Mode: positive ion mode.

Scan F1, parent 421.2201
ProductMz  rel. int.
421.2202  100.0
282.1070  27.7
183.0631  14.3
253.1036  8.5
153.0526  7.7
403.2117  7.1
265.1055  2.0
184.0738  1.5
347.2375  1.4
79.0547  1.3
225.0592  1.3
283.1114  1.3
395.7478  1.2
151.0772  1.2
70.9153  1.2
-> C21H34NaO7+; most likely C21H34O7 as [M+Na]+. No structure assigned. RT 265 s.
Peak formulas, by exact mass: m/z 421.2202 C21H34NaO7+ precursor; m/z 265.1055 C12H18NaO5+; m/z 183.0631 C7H12NaO4+; m/z 153.0526 C6H10NaO3+; m/z 79.0547 C6H7+

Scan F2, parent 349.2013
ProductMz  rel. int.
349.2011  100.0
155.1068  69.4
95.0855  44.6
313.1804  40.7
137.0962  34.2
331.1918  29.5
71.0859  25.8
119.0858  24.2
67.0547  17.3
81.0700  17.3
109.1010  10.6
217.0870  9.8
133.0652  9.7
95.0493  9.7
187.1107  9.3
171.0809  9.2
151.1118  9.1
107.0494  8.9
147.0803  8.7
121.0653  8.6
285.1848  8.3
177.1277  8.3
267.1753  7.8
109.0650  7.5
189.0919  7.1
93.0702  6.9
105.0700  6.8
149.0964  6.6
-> The ion is C20H29O5+. RT 245 s.
Peak formulas, by exact mass: m/z 349.2011 C20H29O5+ precursor; m/z 331.1918 C20H27O4+ loss of H2O; m/z 313.1804 C20H25O3+ loss of 2 H2O; m/z 285.1848 C19H25O2+ loss of CH2O2 + H2O; m/z 267.1753 C19H23O+ loss of CH6O4; m/z 217.0870 C13H13O3+; m/z 189.0919 C12H13O2+; m/z 177.1277 C12H17O+; m/z 171.0809 C12H11O+; m/z 155.1068 C9H15O2+; m/z 151.1118 C10H15O+; m/z 149.0964 C10H13O+; m/z 147.0803 C10H11O+; m/z 137.0962 C9H13O+; m/z 133.0652 C9H9O+; m/z 121.0653 C8H9O+; m/z 119.0858 C9H11+; m/z 109.1010 C8H13+; m/z 109.0650 C7H9O+; m/z 107.0494 C7H7O+; m/z 105.0700 C8H9+; m/z 95.0855 C7H11+; m/z 95.0493 C6H7O+; m/z 93.0702 C7H9+; m/z 81.0700 C6H9+; m/z 71.0859 C5H11+; m/z 67.0547 C5H7+

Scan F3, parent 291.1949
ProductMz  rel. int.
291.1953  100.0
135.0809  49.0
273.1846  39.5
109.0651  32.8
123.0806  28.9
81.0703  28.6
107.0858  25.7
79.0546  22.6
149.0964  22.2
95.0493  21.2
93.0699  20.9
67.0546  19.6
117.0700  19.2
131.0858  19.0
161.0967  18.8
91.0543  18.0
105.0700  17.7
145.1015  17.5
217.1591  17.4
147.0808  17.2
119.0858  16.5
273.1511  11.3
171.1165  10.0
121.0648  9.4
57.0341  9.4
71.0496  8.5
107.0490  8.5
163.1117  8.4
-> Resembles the [M+H-H2O]+ spectrum of FA 18:3;O2 (m/z 293.2111); the precursor differs by -H2. That gives C18H27O3+. The link is tentative. RT 270 s.
Peak formulas, by exact mass: m/z 291.1953 C18H27O3+ precursor; m/z 273.1846 C18H25O2+ loss of H2O; m/z 163.1117 C11H15O+; m/z 161.0967 C11H13O+; m/z 149.0964 C10H13O+; m/z 147.0808 C10H11O+; m/z 145.1015 C11H13+; m/z 135.0809 C9H11O+; m/z 131.0858 C10H11+; m/z 123.0806 C8H11O+; m/z 121.0648 C8H9O+; m/z 119.0858 C9H11+; m/z 117.0700 C9H9+; m/z 109.0651 C7H9O+; m/z 107.0858 C8H11+; m/z 107.0490 C7H7O+; m/z 105.0700 C8H9+; m/z 95.0493 C6H7O+; m/z 93.0699 C7H9+; m/z 91.0543 C7H7+; m/z 81.0703 C6H9+; m/z 79.0546 C6H7+; m/z 71.0496 C4H7O+; m/z 67.0546 C5H7+; m/z 57.0341 C3H5O+

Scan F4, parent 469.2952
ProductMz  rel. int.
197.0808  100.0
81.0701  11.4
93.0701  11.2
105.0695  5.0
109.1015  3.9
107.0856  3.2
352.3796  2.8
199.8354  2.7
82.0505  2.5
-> Best ion formula, uncertain: C29H41O5+. RT 494 s.
Peak formulas, by exact mass: m/z 197.0808 C10H13O4+; m/z 105.0695 C8H9+; m/z 93.0701 C7H9+; m/z 81.0701 C6H9+

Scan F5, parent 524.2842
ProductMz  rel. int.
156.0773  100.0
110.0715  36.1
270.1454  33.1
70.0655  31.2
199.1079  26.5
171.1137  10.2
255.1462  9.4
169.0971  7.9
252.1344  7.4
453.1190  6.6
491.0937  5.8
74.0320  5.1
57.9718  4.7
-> C23H38N7O7+; most likely C23H37N7O7 as [M+H]+. No structure assigned. RT 147 s.
Peak formulas, by exact mass: m/z 255.1462 C11H19N4O3+; m/z 252.1344 C12H18N3O3+; m/z 199.1079 C9H15N2O3+; m/z 171.1137 C8H15N2O2+; m/z 169.0971 C8H13N2O2+; m/z 156.0773 C6H10N3O2+; m/z 110.0715 C5H8N3+; m/z 70.0655 C4H8N+
Possible structures for C23H37N7O7 [M+H]+ (probability): CC(NC(=O)C1CCCN1C(=O)C(N)C(C)O)C(=O)NC(C(=O)NC(Cc1cnc[nH]1)C(=O)O)C(C)C (in silico) (18%); something else (82%)

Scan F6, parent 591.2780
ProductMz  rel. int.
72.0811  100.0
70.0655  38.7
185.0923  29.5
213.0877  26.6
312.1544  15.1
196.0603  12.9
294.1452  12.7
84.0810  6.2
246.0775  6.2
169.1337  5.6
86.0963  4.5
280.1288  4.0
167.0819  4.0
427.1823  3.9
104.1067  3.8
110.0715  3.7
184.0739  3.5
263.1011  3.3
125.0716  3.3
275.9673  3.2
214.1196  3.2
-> C27H39N6O9+; most likely C27H38N6O9 as [M+H]+. No structure assigned. RT 167 s.
Peak formulas, by exact mass: m/z 294.1452 C14H20N3O4+; m/z 280.1288 C13H18N3O4+; m/z 246.0775 C14H8N5+; m/z 196.0603 C9H10NO4+; m/z 185.0923 C8H13N2O3+; m/z 169.1337 C9H17N2O+; m/z 167.0819 C8H11N2O2+; m/z 86.0963 C5H12N+; m/z 84.0810 C5H10N+; m/z 72.0811 C4H10N+; m/z 70.0655 C4H8N+
Possible structures for C27H38N6O9 [M+H]+ (probability): CC(C)C(NC(=O)C1CCCN1C(=O)C(N)CC(=O)O)C(=O)NC(CC(N)=O)C(=O)NC(Cc1ccccc1)C(=O)O (in silico) (21%); something else (79%)

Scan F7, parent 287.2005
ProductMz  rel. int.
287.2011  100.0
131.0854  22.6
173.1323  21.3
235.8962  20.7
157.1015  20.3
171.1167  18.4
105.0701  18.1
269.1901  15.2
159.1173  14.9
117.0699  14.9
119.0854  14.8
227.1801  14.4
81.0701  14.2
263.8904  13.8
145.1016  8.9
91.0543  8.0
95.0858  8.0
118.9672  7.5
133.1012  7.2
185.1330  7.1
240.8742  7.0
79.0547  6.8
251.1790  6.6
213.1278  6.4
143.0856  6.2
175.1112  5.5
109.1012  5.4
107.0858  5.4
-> The ion is C19H27O2+. RT 432 s.
Peak formulas, by exact mass: m/z 287.2011 C19H27O2+ precursor; m/z 269.1901 C19H25O+ loss of H2O; m/z 251.1790 C19H23+ loss of 2 H2O; m/z 227.1801 C17H23+ loss of C2H4O2; m/z 213.1278 C15H17O+ loss of C4H10O; m/z 185.1330 C14H17+; m/z 175.1112 C12H15O+; m/z 173.1323 C13H17+; m/z 171.1167 C13H15+; m/z 159.1173 C12H15+; m/z 157.1015 C12H13+; m/z 145.1016 C11H13+; m/z 143.0856 C11H11+; m/z 133.1012 C10H13+; m/z 131.0854 C10H11+; m/z 119.0854 C9H11+; m/z 117.0699 C9H9+; m/z 109.1012 C8H13+; m/z 107.0858 C8H11+; m/z 105.0701 C8H9+; m/z 95.0858 C7H11+; m/z 91.0543 C7H7+; m/z 81.0701 C6H9+; m/z 79.0547 C6H7+

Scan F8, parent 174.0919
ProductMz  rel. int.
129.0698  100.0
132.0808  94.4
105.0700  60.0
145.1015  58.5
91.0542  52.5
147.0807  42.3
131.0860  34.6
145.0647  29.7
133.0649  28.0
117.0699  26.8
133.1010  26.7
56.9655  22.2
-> The ion is C11H12NO+. May be an in-source fragment. RT 172 s.
Peak formulas, by exact mass: m/z 147.0807 C10H11O+ loss of HCN; m/z 145.0647 C10H9O+ loss of CH3N; m/z 133.0649 C9H9O+ loss of C2H3N; m/z 132.0808 C9H10N+ loss of C2H2O; m/z 131.0860 C10H11+ loss of HNCO; m/z 129.0698 C10H9+ loss of CH3NO; m/z 117.0699 C9H9+ loss of C2H3NO; m/z 105.0700 C8H9+ loss of C3H3NO; m/z 91.0542 C7H7+ loss of C4H5NO

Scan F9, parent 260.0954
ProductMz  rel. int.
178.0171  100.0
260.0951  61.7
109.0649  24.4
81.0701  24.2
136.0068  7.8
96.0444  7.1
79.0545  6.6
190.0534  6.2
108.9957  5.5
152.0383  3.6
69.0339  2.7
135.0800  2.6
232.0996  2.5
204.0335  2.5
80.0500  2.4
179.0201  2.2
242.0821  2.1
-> C11H18NO4S+ fits the precursor and fragments; [M+H]+ of C11H17NO4S. Structure not assigned. RT 184 s.
Peak formulas, by exact mass: m/z 260.0951 C11H18NO4S+ precursor; m/z 190.0534 C7H12NO3S+ loss of C4H6O; m/z 178.0171 C5H8NO4S+ loss of C6H10; m/z 136.0068 C3H6NO3S+; m/z 109.0649 C7H9O+; m/z 108.9957 C2H5O3S+; m/z 96.0444 C5H6NO+; m/z 81.0701 C6H9+; m/z 79.0545 C6H7+

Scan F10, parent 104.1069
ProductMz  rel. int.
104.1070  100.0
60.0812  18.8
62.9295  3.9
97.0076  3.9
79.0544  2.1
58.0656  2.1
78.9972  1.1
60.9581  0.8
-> The ion is C5H14NO+. Class: Organonitrogen compounds. May be an in-source fragment. RT 338 s.
Peak formulas, by exact mass: m/z 104.1070 C5H14NO+ precursor; m/z 60.0812 C3H10N+ loss of C2H4O; m/z 58.0656 C3H8N+ loss of C2H6O

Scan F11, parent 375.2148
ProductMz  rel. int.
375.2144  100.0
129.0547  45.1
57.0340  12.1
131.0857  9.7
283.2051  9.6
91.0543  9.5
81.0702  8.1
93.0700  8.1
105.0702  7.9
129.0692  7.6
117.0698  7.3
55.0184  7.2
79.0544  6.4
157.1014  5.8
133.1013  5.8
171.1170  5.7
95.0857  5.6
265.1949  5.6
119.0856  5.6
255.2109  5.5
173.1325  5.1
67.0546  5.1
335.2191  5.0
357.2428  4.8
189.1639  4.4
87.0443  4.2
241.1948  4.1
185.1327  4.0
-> C20H32NaO5+; most likely C20H32O5 as [M+Na]+. No structure assigned. RT 344 s.
Peak formulas, by exact mass: m/z 375.2144 C20H32NaO5+ precursor; m/z 283.2051 C20H27O+ loss of H5NaO4; m/z 255.2109 C19H27+; m/z 241.1948 C18H25+; m/z 189.1639 C14H21+; m/z 185.1327 C14H17+; m/z 173.1325 C13H17+; m/z 171.1170 C13H15+; m/z 157.1014 C12H13+; m/z 133.1013 C10H13+; m/z 131.0857 C10H11+; m/z 129.0692 C10H9+; m/z 129.0547 C6H9O3+; m/z 119.0856 C9H11+; m/z 117.0698 C9H9+; m/z 105.0702 C8H9+; m/z 95.0857 C7H11+; m/z 93.0700 C7H9+; m/z 91.0543 C7H7+; m/z 87.0443 C4H7O2+; m/z 81.0702 C6H9+; m/z 79.0544 C6H7+; m/z 67.0546 C5H7+; m/z 57.0340 C3H5O+; m/z 55.0184 C3H3O+
Possible structures for C20H32O5 [M+Na]+ (probability): Thromboxane A2, CCCCCC(O)C=CC1OC2CC(O2)C1CC=CCCCC(=O)O (16%); something else (84%)

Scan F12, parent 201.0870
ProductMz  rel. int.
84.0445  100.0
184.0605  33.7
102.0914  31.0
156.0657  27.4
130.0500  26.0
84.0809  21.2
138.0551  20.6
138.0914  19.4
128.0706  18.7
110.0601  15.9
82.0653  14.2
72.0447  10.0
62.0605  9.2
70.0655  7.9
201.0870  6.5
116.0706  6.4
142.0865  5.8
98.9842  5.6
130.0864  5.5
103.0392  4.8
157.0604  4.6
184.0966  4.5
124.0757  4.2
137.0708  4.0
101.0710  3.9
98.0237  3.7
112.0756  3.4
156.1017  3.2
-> The ion is C8H13N2O4+. RT 20 s.
Peak formulas, by exact mass: m/z 201.0870 C8H13N2O4+ precursor; m/z 184.0605 C8H10NO4+ loss of NH3; m/z 157.0604 C6H9N2O3+ loss of C2H4O; m/z 156.0657 C7H10NO3+ loss of CH3NO; m/z 142.0865 C7H12NO2+ loss of CHNO2; m/z 138.0551 C7H8NO2+ loss of CH5NO2; m/z 137.0708 C7H9N2O+ loss of CH2O2 + H2O; m/z 130.0864 C6H12NO2+ loss of C2HNO2; m/z 130.0500 C5H8NO3+ loss of C3H5NO; m/z 128.0706 C6H10NO2+ loss of C2H3NO2; m/z 124.0757 C7H10NO+ loss of CH3NO3; m/z 116.0706 C5H10NO2+ loss of C3H3NO2; m/z 110.0601 C6H8NO+ loss of C2H5NO3; m/z 103.0392 C4H7O3+ loss of C4H6N2O; m/z 102.0914 C5H12NO+ loss of C3HNO3; m/z 84.0809 C5H10N+; m/z 84.0445 C4H6NO+; m/z 82.0653 C5H8N+; m/z 72.0447 C3H6NO+; m/z 70.0655 C4H8N+; m/z 62.0605 C2H8NO+

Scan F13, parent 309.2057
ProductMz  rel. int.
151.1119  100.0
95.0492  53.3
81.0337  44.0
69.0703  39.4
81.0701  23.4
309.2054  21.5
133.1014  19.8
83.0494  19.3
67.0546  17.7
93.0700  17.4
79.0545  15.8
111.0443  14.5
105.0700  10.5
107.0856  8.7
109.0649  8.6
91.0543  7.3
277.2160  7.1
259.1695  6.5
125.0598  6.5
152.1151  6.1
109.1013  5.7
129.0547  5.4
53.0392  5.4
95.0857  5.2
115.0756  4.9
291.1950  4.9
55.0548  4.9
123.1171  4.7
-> Level 3: related to FA 18:3;O, with +O -H2 (+13.9793 Da). So [M+H]+ of C18H28O4. Treat the relationship as a lead only. RT 321 s.
Peak formulas, by exact mass: m/z 309.2054 C18H29O4+ precursor; m/z 291.1950 C18H27O3+ loss of H2O; m/z 151.1119 C10H15O+; m/z 133.1014 C10H13+; m/z 125.0598 C7H9O2+; m/z 123.1171 C9H15+; m/z 111.0443 C6H7O2+; m/z 109.1013 C8H13+; m/z 109.0649 C7H9O+; m/z 107.0856 C8H11+; m/z 105.0700 C8H9+; m/z 95.0857 C7H11+; m/z 95.0492 C6H7O+; m/z 93.0700 C7H9+; m/z 91.0543 C7H7+; m/z 83.0494 C5H7O+; m/z 81.0701 C6H9+; m/z 81.0337 C5H5O+; m/z 79.0545 C6H7+; m/z 69.0703 C5H9+; m/z 67.0546 C5H7+; m/z 55.0548 C4H7+

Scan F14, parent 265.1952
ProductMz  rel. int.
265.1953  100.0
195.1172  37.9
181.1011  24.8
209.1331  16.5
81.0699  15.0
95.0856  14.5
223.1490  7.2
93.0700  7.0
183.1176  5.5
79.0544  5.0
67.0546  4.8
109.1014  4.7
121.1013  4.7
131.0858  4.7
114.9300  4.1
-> The ion is C20H25+. RT 340 s.
Peak formulas, by exact mass: m/z 265.1953 C20H25+ precursor; m/z 223.1490 C17H19+ loss of C3H6; m/z 209.1331 C16H17+ loss of C4H8; m/z 195.1172 C15H15+ loss of C5H10; m/z 183.1176 C14H15+ loss of C6H10; m/z 181.1011 C14H13+ loss of C6H12; m/z 131.0858 C10H11+; m/z 121.1013 C9H13+; m/z 109.1014 C8H13+; m/z 95.0856 C7H11+; m/z 93.0700 C7H9+; m/z 81.0699 C6H9+; m/z 79.0544 C6H7+; m/z 67.0546 C5H7+

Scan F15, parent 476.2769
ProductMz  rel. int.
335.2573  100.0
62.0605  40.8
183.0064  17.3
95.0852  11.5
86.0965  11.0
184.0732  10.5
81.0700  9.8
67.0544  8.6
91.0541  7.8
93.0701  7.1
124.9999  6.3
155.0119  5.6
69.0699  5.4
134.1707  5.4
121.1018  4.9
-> The ion is C23H43NO7P+. Class: Glycerophospholipids. RT 341 s.
Peak formulas, by exact mass: m/z 335.2573 C21H35O3+; m/z 184.0732 C5H15NO4P+; m/z 183.0064 C4H8O6P+; m/z 124.9999 C2H6O4P+; m/z 121.1018 C9H13+; m/z 95.0852 C7H11+; m/z 93.0701 C7H9+; m/z 91.0541 C7H7+; m/z 86.0965 C5H12N+; m/z 81.0700 C6H9+; m/z 69.0699 C5H9+; m/z 67.0544 C5H7+; m/z 62.0605 C2H8NO+

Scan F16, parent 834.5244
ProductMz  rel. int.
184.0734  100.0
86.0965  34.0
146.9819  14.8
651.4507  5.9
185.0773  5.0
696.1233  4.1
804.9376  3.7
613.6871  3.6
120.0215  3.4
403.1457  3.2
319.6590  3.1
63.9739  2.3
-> The ion is C44H78NNaO10P+. This ion alone may not settle the call. RT 492 s.
Peak formulas, by exact mass: m/z 651.4507 C39H65NaO4P+; m/z 146.9819 C2H5NaO4P+; m/z 86.0965 C5H12N+

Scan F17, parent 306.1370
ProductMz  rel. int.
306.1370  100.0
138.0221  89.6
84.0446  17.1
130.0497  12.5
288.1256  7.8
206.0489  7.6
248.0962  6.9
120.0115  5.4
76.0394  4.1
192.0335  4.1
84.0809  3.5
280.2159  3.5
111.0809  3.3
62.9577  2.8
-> Best ion formula, uncertain: C13H24NO5S+. RT 53 s.
Peak formulas, by exact mass: m/z 306.1370 C13H24NO5S+ precursor; m/z 288.1256 C13H22NO4S+ loss of H2O; m/z 248.0962 C10H18NO4S+ loss of C3H6O; m/z 206.0489 C7H12NO4S+; m/z 192.0335 C6H10NO4S+; m/z 138.0221 C3H8NO3S+; m/z 130.0497 C5H8NO3+; m/z 120.0115 C3H6NO2S+; m/z 84.0446 C4H6NO+; m/z 76.0394 C2H6NO2+

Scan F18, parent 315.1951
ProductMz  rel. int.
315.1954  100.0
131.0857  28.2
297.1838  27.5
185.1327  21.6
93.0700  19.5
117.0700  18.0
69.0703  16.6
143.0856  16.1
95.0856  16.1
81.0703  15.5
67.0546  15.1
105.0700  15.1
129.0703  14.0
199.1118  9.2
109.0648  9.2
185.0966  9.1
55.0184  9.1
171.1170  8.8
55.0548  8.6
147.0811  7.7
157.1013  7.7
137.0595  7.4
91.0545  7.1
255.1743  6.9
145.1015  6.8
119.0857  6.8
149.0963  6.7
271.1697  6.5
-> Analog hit: PGB1 | CCCCCC(O)C=CC1=C(CCCCCCC(=O)O)C(=O)CC1 | [M+H-H2O]+ | delta -4.0313 | -H4. That gives C20H27O3+. Treat the relationship as a lead only. RT 356 s.
Peak formulas, by exact mass: m/z 315.1954 C20H27O3+ precursor; m/z 297.1838 C20H25O2+ loss of H2O; m/z 271.1697 C18H23O2+ loss of C2H4O; m/z 199.1118 C14H15O+; m/z 185.1327 C14H17+; m/z 185.0966 C13H13O+; m/z 171.1170 C13H15+; m/z 157.1013 C12H13+; m/z 147.0811 C10H11O+; m/z 145.1015 C11H13+; m/z 143.0856 C11H11+; m/z 131.0857 C10H11+; m/z 129.0703 C10H9+; m/z 119.0857 C9H11+; m/z 117.0700 C9H9+; m/z 105.0700 C8H9+; m/z 95.0856 C7H11+; m/z 93.0700 C7H9+; m/z 91.0545 C7H7+; m/z 81.0703 C6H9+; m/z 69.0703 C5H9+; m/z 67.0546 C5H7+; m/z 55.0548 C4H7+

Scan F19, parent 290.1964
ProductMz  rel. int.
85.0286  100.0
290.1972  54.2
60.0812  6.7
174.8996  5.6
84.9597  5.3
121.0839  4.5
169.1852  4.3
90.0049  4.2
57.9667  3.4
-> [M+H]+ of CAR 7:0;O, C14H27NO5 (rule-based lipid annotation). RT 130 s.
Peak formulas, by exact mass: m/z 290.1972 C14H28NO5+ precursor; m/z 85.0286 C4H5O2+; m/z 60.0812 C3H10N+

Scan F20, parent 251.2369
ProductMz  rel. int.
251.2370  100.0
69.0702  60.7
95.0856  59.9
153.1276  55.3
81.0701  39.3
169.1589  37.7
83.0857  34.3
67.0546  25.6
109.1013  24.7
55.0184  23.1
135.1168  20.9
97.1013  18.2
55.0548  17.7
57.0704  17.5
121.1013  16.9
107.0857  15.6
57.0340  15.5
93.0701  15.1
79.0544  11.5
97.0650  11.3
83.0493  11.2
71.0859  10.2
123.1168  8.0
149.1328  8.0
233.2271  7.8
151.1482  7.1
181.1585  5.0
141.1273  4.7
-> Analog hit: FA 18:1 | [M+H-H2O]+ | delta -14.0157 | -CH2. That gives C17H31O+. The scaffold is a hypothesis. RT 413 s.
Peak formulas, by exact mass: m/z 251.2370 C17H31O+ precursor; m/z 233.2271 C17H29+ loss of H2O; m/z 153.1276 C10H17O+ loss of C7H14; m/z 151.1482 C11H19+; m/z 149.1328 C11H17+; m/z 141.1273 C9H17O+; m/z 135.1168 C10H15+; m/z 123.1168 C9H15+; m/z 121.1013 C9H13+; m/z 109.1013 C8H13+; m/z 107.0857 C8H11+; m/z 97.1013 C7H13+; m/z 97.0650 C6H9O+; m/z 95.0856 C7H11+; m/z 93.0701 C7H9+; m/z 83.0857 C6H11+; m/z 83.0493 C5H7O+; m/z 81.0701 C6H9+; m/z 79.0544 C6H7+; m/z 71.0859 C5H11+; m/z 69.0702 C5H9+; m/z 67.0546 C5H7+; m/z 57.0704 C4H9+; m/z 57.0340 C3H5O+; m/z 55.0548 C4H7+

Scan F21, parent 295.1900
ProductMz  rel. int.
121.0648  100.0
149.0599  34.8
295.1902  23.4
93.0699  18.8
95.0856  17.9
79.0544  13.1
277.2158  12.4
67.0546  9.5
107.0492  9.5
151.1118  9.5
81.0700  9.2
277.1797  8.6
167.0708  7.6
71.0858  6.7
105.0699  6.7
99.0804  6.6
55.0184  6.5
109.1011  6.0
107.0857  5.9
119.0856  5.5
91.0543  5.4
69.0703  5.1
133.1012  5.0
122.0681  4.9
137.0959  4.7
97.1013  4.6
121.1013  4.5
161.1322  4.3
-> The ion is C17H27O4+. RT 324 s.
Peak formulas, by exact mass: m/z 295.1902 C17H27O4+ precursor; m/z 277.1797 C17H25O3+ loss of H2O; m/z 167.0708 C9H11O3+; m/z 161.1322 C12H17+; m/z 151.1118 C10H15O+; m/z 149.0599 C9H9O2+; m/z 137.0959 C9H13O+; m/z 133.1012 C10H13+; m/z 121.1013 C9H13+; m/z 121.0648 C8H9O+; m/z 119.0856 C9H11+; m/z 109.1011 C8H13+; m/z 107.0857 C8H11+; m/z 107.0492 C7H7O+; m/z 105.0699 C8H9+; m/z 99.0804 C6H11O+; m/z 97.1013 C7H13+; m/z 95.0856 C7H11+; m/z 93.0699 C7H9+; m/z 91.0543 C7H7+; m/z 81.0700 C6H9+; m/z 79.0544 C6H7+; m/z 71.0858 C5H11+; m/z 69.0703 C5H9+; m/z 67.0546 C5H7+; m/z 55.0184 C3H3O+

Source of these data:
Organism or sample type: Mus musculus
MS platform: Q Exactive
Study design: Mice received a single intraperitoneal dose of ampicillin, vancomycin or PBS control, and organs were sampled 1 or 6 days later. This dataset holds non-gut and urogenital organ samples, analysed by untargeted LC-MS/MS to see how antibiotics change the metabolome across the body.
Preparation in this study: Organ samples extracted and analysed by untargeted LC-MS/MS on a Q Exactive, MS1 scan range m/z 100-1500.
This injection: sex: female; material: heart
Title: ABX 3D Mouse Plates 22-28
Repository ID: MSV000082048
